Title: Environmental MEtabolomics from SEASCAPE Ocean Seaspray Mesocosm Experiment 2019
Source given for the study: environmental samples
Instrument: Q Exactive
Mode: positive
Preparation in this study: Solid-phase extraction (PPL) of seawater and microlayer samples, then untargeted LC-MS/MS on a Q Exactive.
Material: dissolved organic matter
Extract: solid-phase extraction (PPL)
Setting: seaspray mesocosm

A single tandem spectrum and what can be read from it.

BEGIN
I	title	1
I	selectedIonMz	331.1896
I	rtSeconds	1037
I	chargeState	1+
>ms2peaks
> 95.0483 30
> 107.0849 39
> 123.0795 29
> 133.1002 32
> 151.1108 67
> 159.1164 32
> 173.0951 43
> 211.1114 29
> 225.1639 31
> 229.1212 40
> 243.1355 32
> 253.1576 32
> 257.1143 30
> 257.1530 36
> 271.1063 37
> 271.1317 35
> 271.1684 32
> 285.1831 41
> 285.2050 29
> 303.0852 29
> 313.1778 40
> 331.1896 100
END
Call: Composition C20H27O4+; not identified further. Estimated probability 0.99.
Candidates, with the chance of each: Sarcostolide C, CC1=CC(=O)CC2=CC(OC2=O)C(C(C)C)CC(=O)C(C)=CCC1 as [M+H]+: 0.06 | Tricholomalide A, C=C1COC2C3C(=O)CC(C(C)C)C3(C)CC3OC(=O)CC3(C)C12O as [M+H-H2O]+: 0.05 | not listed: 0.89
Fragment ions: m/z 331.1896 C20H27O4+ (precursor) | m/z 271.1684 C18H23O2+ (C2H4O2 lost) | m/z 271.1317 C17H19O3+ (C3H8O lost) | m/z 257.1530 C17H21O2+ (C3H6O2 lost) | m/z 253.1576 C18H21O+ (C2H6O3 lost) | m/z 229.1212 C15H17O2+ | m/z 225.1639 C17H21+ | m/z 211.1114 C15H15O+ | m/z 173.0951 C12H13O+ | m/z 159.1164 C12H15+ | m/z 151.1108 C10H15O+ | m/z 133.1002 C10H13+ | m/z 123.0795 C8H11O+ | m/z 107.0849 C8H11+ | m/z 95.0483 C6H7O+
